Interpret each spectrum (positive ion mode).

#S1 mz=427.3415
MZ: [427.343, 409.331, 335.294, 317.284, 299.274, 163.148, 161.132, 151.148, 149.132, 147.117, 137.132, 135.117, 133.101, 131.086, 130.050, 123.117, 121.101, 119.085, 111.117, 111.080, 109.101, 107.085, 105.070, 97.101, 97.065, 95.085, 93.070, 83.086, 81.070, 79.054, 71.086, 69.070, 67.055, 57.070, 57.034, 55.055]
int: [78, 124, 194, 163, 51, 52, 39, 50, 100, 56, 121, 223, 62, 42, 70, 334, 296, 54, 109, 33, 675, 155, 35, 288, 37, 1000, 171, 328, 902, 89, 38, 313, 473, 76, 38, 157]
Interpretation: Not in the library, but it fragments like MG 18:1 offset by +70.0419 = +C4H6O. Likely C25H46O5, observed as [M+H]+. The formula is firmer than the structure. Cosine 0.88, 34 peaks. Elutes at 5.3 min.
Peak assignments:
55.055 C4H7+
57.034 C3H5O+
57.070 C4H9+
67.055 C5H7+
69.070 C5H9+
71.086 C5H11+
79.054 C6H7+
81.070 C6H9+
83.086 C6H11+
93.070 C7H9+
95.085 C7H11+
97.065 C6H9O+
97.101 C7H13+
107.085 C8H11+
109.101 C8H13+
111.080 C7H11O+
111.117 C8H15+
123.117 C9H15+
137.132 C10H17+
149.132 C11H17+
151.148 C11H19+
163.148 C12H19+
317.284 C22H37O+
335.294 C22H39O2+ (loss of C3H8O3)
409.331 C25H45O4+ (loss of H2O)
427.343 precursor

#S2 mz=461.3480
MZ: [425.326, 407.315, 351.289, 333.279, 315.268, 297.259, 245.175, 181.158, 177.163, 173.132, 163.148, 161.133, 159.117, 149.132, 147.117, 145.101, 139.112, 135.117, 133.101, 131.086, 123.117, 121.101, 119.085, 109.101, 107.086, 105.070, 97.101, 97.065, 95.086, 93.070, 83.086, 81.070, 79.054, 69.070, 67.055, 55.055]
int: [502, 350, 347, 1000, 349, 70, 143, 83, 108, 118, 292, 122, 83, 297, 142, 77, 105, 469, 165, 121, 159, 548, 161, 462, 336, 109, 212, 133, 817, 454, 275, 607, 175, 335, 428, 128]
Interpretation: Likely formula C25H48O7 ([M+H]+, ion C25H49O7+). Elutes at 5.5 min.
Peak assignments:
55.055 C4H7+
67.055 C5H7+
69.070 C5H9+
79.054 C6H7+
81.070 C6H9+
83.086 C6H11+
93.070 C7H9+
95.086 C7H11+
97.065 C6H9O+
97.101 C7H13+
105.070 C8H9+
107.086 C8H11+
109.101 C8H13+
119.085 C9H11+
123.117 C9H15+
131.086 C10H11+
133.101 C10H13+
139.112 C9H15O+
145.101 C11H13+
147.117 C11H15+
149.132 C11H17+
159.117 C12H15+
161.133 C12H17+
163.148 C12H19+
173.132 C13H17+
177.163 C13H21+
181.158 C12H21O+
245.175 C13H25O4+
315.268 C22H35O+
333.279 C22H37O2+
351.289 C22H39O3+
407.315 C25H43O4+ (loss of 3 H2O)
425.326 C25H45O5+ (loss of 2 H2O)

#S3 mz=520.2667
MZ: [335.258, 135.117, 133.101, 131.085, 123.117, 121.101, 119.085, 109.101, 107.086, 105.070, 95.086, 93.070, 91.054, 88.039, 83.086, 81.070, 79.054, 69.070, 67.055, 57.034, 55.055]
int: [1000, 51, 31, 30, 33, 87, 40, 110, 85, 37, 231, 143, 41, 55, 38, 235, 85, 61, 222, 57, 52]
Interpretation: The ion is C24H43NO9P+. Likely class: Glycerophospholipids. Elutes at 5.5 min.
Peak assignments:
55.055 C4H7+
57.034 C3H5O+
67.055 C5H7+
69.070 C5H9+
79.054 C6H7+
81.070 C6H9+
88.039 C3H6NO2+
91.054 C7H7+
93.070 C7H9+
95.086 C7H11+
107.086 C8H11+
109.101 C8H13+
335.258 C21H35O3+

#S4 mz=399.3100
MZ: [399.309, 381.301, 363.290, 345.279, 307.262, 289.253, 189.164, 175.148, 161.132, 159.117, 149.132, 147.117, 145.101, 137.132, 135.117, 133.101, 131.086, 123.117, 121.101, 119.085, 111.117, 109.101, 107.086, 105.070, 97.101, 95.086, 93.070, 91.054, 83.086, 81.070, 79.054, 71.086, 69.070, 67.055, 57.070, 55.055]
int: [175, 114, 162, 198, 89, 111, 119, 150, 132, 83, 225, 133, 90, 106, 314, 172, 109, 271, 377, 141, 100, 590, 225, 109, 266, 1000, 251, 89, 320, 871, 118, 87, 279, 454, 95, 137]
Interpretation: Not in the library, but it fragments like MG 16:1 offset by +70.0419 = +C4H6O. Formula C23H42O5, [M+H]+. The formula is firmer than the structure. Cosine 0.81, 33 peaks. Elutes at 5.3 min.
Peak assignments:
55.055 C4H7+
57.070 C4H9+
67.055 C5H7+
69.070 C5H9+
71.086 C5H11+
79.054 C6H7+
81.070 C6H9+
83.086 C6H11+
91.054 C7H7+
93.070 C7H9+
95.086 C7H11+
97.101 C7H13+
105.070 C8H9+
107.086 C8H11+
109.101 C8H13+
111.117 C8H15+
119.085 C9H11+
123.117 C9H15+
137.132 C10H17+
147.117 C11H15+
149.132 C11H17+
159.117 C12H15+
161.132 C12H17+
289.253 C20H33O+
399.309 precursor

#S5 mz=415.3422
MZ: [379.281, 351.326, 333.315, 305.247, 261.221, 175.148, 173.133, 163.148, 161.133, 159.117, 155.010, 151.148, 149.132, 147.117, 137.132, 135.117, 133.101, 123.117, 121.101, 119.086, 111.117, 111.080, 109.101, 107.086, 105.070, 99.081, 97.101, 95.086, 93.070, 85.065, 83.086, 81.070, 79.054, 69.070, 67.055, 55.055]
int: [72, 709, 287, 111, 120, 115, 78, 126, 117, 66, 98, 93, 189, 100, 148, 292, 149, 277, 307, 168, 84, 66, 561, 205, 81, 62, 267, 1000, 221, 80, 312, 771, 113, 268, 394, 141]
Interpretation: Likely formula C24H46O5 ([M+H]+, ion C24H47O5+). Elutes at 5.5 min.
Peak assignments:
55.055 C4H7+
67.055 C5H7+
69.070 C5H9+
79.054 C6H7+
81.070 C6H9+
83.086 C6H11+
85.065 C5H9O+
93.070 C7H9+
95.086 C7H11+
97.101 C7H13+
99.081 C6H11O+
105.070 C8H9+
107.086 C8H11+
109.101 C8H13+
111.080 C7H11O+
111.117 C8H15+
119.086 C9H11+
123.117 C9H15+
133.101 C10H13+
137.132 C10H17+
147.117 C11H15+
149.132 C11H17+
151.148 C11H19+
159.117 C12H15+
161.133 C12H17+
163.148 C12H19+
173.133 C13H17+
175.148 C13H19+
333.315 C23H41O+ (loss of CH6O4)
351.326 C23H43O2+ (loss of CH2O2 + H2O)

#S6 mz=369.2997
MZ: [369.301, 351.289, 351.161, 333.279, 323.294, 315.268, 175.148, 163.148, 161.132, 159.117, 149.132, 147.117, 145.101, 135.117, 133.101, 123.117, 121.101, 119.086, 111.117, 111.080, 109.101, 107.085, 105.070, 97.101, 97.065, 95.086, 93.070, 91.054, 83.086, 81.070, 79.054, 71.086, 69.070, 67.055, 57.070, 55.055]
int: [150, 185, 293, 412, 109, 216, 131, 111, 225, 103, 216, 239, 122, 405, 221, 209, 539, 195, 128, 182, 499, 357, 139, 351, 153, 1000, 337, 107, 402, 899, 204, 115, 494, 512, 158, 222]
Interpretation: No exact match. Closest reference: FA 20:3;O2 ([M+H]+ 339.2530), shifted by +30.0470 (+C2H6). Formula C22H40O4, [M+H]+. Treat the relationship as a lead only. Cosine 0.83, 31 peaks. Elutes at 5.3 min.
Peak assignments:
55.055 C4H7+
57.070 C4H9+
67.055 C5H7+
69.070 C5H9+
71.086 C5H11+
79.054 C6H7+
81.070 C6H9+
83.086 C6H11+
91.054 C7H7+
93.070 C7H9+
95.086 C7H11+
97.065 C6H9O+
97.101 C7H13+
105.070 C8H9+
107.085 C8H11+
109.101 C8H13+
111.080 C7H11O+
111.117 C8H15+
119.086 C9H11+
123.117 C9H15+
133.101 C10H13+
145.101 C11H13+
147.117 C11H15+
149.132 C11H17+
161.132 C12H17+
163.148 C12H19+
175.148 C13H19+
333.279 C22H37O2+ (loss of 2 H2O)
369.301 precursor

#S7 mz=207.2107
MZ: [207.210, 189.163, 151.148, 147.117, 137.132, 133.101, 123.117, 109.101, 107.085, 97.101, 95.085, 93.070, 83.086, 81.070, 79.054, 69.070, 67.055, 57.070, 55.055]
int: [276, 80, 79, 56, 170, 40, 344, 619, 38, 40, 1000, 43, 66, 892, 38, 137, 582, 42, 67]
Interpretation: The ion is C15H27+. Elutes at 5.3 min.
Peak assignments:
55.055 C4H7+
57.070 C4H9+
67.055 C5H7+
69.070 C5H9+
81.070 C6H9+
83.086 C6H11+
93.070 C7H9+
95.085 C7H11+
109.101 C8H13+ (loss of C7H14)
123.117 C9H15+ (loss of C6H12)
137.132 C10H17+ (loss of C5H10)
151.148 C11H19+ (loss of C4H8)
207.210 precursor

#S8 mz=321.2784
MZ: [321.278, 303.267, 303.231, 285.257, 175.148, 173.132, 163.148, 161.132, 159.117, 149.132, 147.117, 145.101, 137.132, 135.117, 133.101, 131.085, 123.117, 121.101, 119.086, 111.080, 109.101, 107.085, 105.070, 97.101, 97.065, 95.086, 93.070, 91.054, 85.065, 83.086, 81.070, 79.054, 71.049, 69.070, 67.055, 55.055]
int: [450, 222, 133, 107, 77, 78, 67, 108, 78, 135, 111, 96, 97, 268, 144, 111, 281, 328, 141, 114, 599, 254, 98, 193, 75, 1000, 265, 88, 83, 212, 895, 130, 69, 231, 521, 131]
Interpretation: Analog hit: FA 20:2;O | [M+H-H2O]+ | delta +14.0157 | +CH2. Ion formula C21H37O2+. Suggests one more CH2 (methylated form or homolog). The formula is firmer than the structure. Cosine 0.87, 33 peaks. Elutes at 5.2 min.
Peak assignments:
55.055 C4H7+
67.055 C5H7+
69.070 C5H9+
79.054 C6H7+
81.070 C6H9+
83.086 C6H11+
85.065 C5H9O+
91.054 C7H7+
93.070 C7H9+
95.086 C7H11+
97.101 C7H13+
105.070 C8H9+
107.085 C8H11+
109.101 C8H13+
119.086 C9H11+
123.117 C9H15+
131.085 C10H11+
133.101 C10H13+
137.132 C10H17+
145.101 C11H13+
147.117 C11H15+
149.132 C11H17+
159.117 C12H15+
161.132 C12H17+
163.148 C12H19+
173.132 C13H17+
175.148 C13H19+
285.257 C21H33+ (loss of 2 H2O)
303.267 C21H35O+ (loss of H2O)
321.278 precursor

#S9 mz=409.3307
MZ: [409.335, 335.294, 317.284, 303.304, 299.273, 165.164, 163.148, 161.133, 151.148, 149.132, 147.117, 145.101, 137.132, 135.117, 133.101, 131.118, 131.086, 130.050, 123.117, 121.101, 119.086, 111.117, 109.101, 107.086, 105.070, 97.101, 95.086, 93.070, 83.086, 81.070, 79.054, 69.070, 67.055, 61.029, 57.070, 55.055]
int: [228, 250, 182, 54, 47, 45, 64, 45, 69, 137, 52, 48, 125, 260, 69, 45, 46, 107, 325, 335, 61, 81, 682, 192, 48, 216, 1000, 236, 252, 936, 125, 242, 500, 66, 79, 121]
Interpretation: The ion is C25H45O4+. Elutes at 5.4 min.
Peak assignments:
55.055 C4H7+
57.070 C4H9+
61.029 C2H5O2+
67.055 C5H7+
69.070 C5H9+
79.054 C6H7+
81.070 C6H9+
83.086 C6H11+
93.070 C7H9+
95.086 C7H11+
97.101 C7H13+
105.070 C8H9+
107.086 C8H11+
109.101 C8H13+
111.117 C8H15+
119.086 C9H11+
123.117 C9H15+
131.086 C10H11+
133.101 C10H13+
137.132 C10H17+
145.101 C11H13+
147.117 C11H15+
149.132 C11H17+
151.148 C11H19+
161.133 C12H17+
163.148 C12H19+
165.164 C12H21+
299.273 C22H35+
303.304 C22H39+
317.284 C22H37O+ (loss of C3H8O3)
335.294 C22H39O2+ (loss of C3H6O2)
409.335 precursor

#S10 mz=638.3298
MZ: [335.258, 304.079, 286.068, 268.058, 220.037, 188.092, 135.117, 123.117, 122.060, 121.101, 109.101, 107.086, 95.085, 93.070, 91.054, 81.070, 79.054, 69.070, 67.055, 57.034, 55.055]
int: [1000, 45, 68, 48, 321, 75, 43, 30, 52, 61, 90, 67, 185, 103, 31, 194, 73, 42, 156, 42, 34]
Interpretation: The ion is C29H53NO12P+. Likely class: Glycerophospholipids. Elutes at 5.5 min.
Peak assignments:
57.034 C3H5O+
67.055 C5H7+
69.070 C5H9+
79.054 C6H7+
81.070 C6H9+
93.070 C7H9+
95.085 C7H11+
107.086 C8H11+
109.101 C8H13+
122.060 C7H8NO+
188.092 C8H14NO4+
220.037 C7H11NO5P+
268.058 C8H15NO7P+
286.068 C8H17NO8P+
304.079 C8H19NO9P+
335.258 C21H35O3+

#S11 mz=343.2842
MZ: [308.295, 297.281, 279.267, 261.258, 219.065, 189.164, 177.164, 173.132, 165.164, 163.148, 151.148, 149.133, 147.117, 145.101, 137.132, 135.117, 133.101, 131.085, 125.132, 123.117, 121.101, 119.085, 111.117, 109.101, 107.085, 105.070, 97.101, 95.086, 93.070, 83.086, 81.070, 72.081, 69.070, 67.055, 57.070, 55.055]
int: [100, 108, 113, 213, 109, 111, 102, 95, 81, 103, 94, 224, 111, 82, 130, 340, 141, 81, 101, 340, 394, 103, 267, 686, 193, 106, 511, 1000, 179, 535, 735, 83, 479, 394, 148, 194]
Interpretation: Likely formula C20H38O4 ([M+H]+, ion C20H39O4+). Elutes at 5.2 min.
Peak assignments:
55.055 C4H7+
57.070 C4H9+
67.055 C5H7+
69.070 C5H9+
81.070 C6H9+
83.086 C6H11+
93.070 C7H9+
95.086 C7H11+
97.101 C7H13+
105.070 C8H9+
107.085 C8H11+
109.101 C8H13+
111.117 C8H15+
119.085 C9H11+
123.117 C9H15+
125.132 C9H17+
131.085 C10H11+
133.101 C10H13+
137.132 C10H17+
145.101 C11H13+
147.117 C11H15+
149.133 C11H17+
151.148 C11H19+
163.148 C12H19+
165.164 C12H21+
173.132 C13H17+
177.164 C13H21+
261.258 C19H33+ (loss of CH6O4)
279.267 C19H35O+ (loss of CH2O2 + H2O)

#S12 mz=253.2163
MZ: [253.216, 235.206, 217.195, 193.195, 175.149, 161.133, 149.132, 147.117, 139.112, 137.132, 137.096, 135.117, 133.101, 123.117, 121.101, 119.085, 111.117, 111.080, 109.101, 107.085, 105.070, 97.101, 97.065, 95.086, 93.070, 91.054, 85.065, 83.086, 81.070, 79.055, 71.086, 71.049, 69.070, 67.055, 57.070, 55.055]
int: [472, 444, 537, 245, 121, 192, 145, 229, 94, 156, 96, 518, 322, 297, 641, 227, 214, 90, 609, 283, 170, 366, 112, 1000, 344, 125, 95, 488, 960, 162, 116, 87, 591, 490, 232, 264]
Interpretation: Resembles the [M+H-H2O]+ spectrum of FA 18:1;O2 (m/z 297.2424); the precursor differs by -C2H4O. Ion formula C16H29O2+. The scaffold is a hypothesis. Elutes at 5.5 min.
Peak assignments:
55.055 C4H7+
57.070 C4H9+
67.055 C5H7+
69.070 C5H9+
71.049 C4H7O+
71.086 C5H11+
79.055 C6H7+
81.070 C6H9+
83.086 C6H11+
85.065 C5H9O+
91.054 C7H7+
93.070 C7H9+
95.086 C7H11+
97.065 C6H9O+
97.101 C7H13+
105.070 C8H9+
107.085 C8H11+
109.101 C8H13+
111.080 C7H11O+
111.117 C8H15+
119.085 C9H11+
123.117 C9H15+
133.101 C10H13+
137.132 C10H17+
139.112 C9H15O+
149.132 C11H17+
217.195 C16H25+ (loss of 2 H2O)
235.206 C16H27O+ (loss of H2O)
253.216 precursor

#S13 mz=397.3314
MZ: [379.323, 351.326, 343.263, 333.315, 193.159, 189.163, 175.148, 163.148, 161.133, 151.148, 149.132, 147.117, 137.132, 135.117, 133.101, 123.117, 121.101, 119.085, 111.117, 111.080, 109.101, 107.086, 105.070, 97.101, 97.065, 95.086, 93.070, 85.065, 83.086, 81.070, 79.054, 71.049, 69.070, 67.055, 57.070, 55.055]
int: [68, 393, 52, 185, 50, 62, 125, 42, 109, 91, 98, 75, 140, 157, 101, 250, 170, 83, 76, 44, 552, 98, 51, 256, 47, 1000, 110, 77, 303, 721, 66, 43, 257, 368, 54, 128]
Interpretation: The ion is C24H45O4+. Elutes at 5.4 min.
Peak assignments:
55.055 C4H7+
57.070 C4H9+
67.055 C5H7+
69.070 C5H9+
71.049 C4H7O+
79.054 C6H7+
81.070 C6H9+
83.086 C6H11+
85.065 C5H9O+
93.070 C7H9+
95.086 C7H11+
97.065 C6H9O+
97.101 C7H13+
105.070 C8H9+
107.086 C8H11+
109.101 C8H13+
111.080 C7H11O+
111.117 C8H15+
119.085 C9H11+
123.117 C9H15+
133.101 C10H13+
137.132 C10H17+
147.117 C11H15+
149.132 C11H17+
151.148 C11H19+
161.133 C12H17+
163.148 C12H19+
175.148 C13H19+
189.163 C14H21+
193.159 C13H21O+
333.315 C23H41O+ (loss of CH2O2 + H2O)
351.326 C23H43O2+ (loss of CH2O2)

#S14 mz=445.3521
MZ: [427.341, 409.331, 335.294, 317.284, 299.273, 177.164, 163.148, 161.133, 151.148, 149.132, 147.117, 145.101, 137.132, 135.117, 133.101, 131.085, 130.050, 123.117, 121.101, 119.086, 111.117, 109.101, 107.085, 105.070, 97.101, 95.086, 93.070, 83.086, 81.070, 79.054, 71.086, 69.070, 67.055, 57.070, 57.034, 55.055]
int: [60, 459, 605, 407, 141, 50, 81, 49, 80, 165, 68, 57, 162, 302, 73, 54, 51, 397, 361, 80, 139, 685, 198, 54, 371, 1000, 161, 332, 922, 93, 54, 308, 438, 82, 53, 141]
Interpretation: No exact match. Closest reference: MG 18:1 ([M+H]+ 357.2999), shifted by +88.0524 (+C4H8O2). That gives C25H48O6 ([M+H]+). Treat the relationship as a lead only. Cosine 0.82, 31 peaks. Elutes at 5.4 min.
Peak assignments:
55.055 C4H7+
57.034 C3H5O+
57.070 C4H9+
67.055 C5H7+
69.070 C5H9+
71.086 C5H11+
79.054 C6H7+
81.070 C6H9+
83.086 C6H11+
93.070 C7H9+
95.086 C7H11+
97.101 C7H13+
107.085 C8H11+
109.101 C8H13+
111.117 C8H15+
123.117 C9H15+
137.132 C10H17+
149.132 C11H17+
151.148 C11H19+
163.148 C12H19+
177.164 C13H21+
335.294 C22H39O2+
427.341 C25H47O5+ (loss of H2O)

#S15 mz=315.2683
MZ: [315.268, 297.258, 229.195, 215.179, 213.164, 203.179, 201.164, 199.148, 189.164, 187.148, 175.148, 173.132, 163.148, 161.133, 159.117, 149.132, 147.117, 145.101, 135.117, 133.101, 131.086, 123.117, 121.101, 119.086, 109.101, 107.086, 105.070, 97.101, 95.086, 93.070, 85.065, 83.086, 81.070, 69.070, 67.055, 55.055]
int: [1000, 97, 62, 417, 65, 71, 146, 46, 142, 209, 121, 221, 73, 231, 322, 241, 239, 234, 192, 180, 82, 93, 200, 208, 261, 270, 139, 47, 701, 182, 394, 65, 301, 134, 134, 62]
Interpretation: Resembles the [M+H-H2O]+ spectrum of 24-oxocholesterol (LMST01010133) (CC(C)C(=O)CCC(C)C1CCC2C3CC=C4CC(O)CCC4(C)C3CCC12C, m/z 383.3308); the precursor differs by -C5H8. Ion formula C22H35O+. Treat the relationship as a lead only. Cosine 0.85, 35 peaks. Elutes at 5.4 min.
Peak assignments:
55.055 C4H7+
67.055 C5H7+
69.070 C5H9+
81.070 C6H9+
83.086 C6H11+
93.070 C7H9+
95.086 C7H11+
105.070 C8H9+
107.086 C8H11+
109.101 C8H13+
119.086 C9H11+
123.117 C9H15+
131.086 C10H11+
133.101 C10H13+
145.101 C11H13+
147.117 C11H15+
149.132 C11H17+
159.117 C12H15+
161.133 C12H17+
163.148 C12H19+
173.132 C13H17+
175.148 C13H19+
187.148 C14H19+
189.164 C14H21+
199.148 C15H19+
201.164 C15H21+
203.179 C15H23+
213.164 C16H21+
215.179 C16H23+
229.195 C17H25+ (loss of C5H10O)
297.258 C22H33+ (loss of H2O)
315.268 precursor

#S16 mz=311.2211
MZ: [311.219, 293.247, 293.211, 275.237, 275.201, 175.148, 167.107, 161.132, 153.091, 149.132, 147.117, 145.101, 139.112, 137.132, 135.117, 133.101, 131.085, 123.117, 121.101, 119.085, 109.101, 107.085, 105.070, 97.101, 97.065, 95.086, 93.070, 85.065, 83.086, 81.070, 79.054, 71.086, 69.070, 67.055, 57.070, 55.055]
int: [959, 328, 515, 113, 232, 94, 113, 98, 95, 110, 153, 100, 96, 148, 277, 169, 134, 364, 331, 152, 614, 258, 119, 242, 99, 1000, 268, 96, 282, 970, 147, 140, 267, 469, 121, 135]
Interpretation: No confident match or formula. Elutes at 5.2 min.

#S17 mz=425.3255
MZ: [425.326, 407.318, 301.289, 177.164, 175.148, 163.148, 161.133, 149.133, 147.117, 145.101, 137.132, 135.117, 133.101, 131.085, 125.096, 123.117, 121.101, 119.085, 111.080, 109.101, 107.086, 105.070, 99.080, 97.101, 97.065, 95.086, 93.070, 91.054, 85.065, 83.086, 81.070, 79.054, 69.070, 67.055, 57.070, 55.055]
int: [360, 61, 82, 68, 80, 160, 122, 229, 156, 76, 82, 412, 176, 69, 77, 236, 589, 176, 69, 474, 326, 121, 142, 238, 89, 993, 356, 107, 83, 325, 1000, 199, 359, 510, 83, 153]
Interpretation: Formula C25H44O5 ([M+H]+), rings plus double bonds: 4. No structure assigned. Elutes at 5.4 min.
Peak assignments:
55.055 C4H7+
57.070 C4H9+
67.055 C5H7+
69.070 C5H9+
79.054 C6H7+
81.070 C6H9+
83.086 C6H11+
85.065 C5H9O+
91.054 C7H7+
93.070 C7H9+
95.086 C7H11+
97.065 C6H9O+
97.101 C7H13+
99.080 C6H11O+
105.070 C8H9+
107.086 C8H11+
109.101 C8H13+
111.080 C7H11O+
119.085 C9H11+
123.117 C9H15+
125.096 C8H13O+
131.085 C10H11+
133.101 C10H13+
137.132 C10H17+
145.101 C11H13+
147.117 C11H15+
149.133 C11H17+
161.133 C12H17+
163.148 C12H19+
175.148 C13H19+
177.164 C13H21+
301.289 C22H37+
425.326 precursor

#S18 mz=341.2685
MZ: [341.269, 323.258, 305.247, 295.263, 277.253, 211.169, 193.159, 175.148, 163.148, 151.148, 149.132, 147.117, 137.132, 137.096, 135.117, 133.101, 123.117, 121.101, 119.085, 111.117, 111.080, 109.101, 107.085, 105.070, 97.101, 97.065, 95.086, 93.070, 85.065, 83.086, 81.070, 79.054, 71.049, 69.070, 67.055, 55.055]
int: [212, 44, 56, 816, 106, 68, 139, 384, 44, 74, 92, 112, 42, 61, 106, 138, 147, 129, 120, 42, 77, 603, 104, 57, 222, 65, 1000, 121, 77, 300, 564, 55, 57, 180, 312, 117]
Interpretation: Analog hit: FA 20:2 | [M+H]+ | delta +31.9898 | +O2. Ion C20H37O4+, neutral C20H36O4. Most simply two more oxygens, position undetermined. The scaffold is a hypothesis. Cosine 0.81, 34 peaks. Elutes at 5.3 min.
Peak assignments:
67.055 C5H7+
79.054 C6H7+
81.070 C6H9+
83.086 C6H11+
85.065 C5H9O+
93.070 C7H9+
95.086 C7H11+
97.065 C6H9O+
97.101 C7H13+
105.070 C8H9+
107.085 C8H11+
109.101 C8H13+
111.080 C7H11O+
111.117 C8H15+
119.085 C9H11+
123.117 C9H15+
133.101 C10H13+
137.096 C9H13O+
137.132 C10H17+
147.117 C11H15+
149.132 C11H17+
151.148 C11H19+
163.148 C12H19+
175.148 C13H19+
305.247 C20H33O2+ (loss of 2 H2O)
323.258 C20H35O3+ (loss of H2O)
341.269 precursor

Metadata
Source given for the study: environmental samples
Acquired on: Q Exactive
Preparation in this study: Extraction in 7:3 MeOH:water (bulk) or 9:1 ethanol:water (swabs), Oasis HLB SPE, Vanquish UHPLC Kinetex C18, Q Exactive positive-mode DDA.
Method: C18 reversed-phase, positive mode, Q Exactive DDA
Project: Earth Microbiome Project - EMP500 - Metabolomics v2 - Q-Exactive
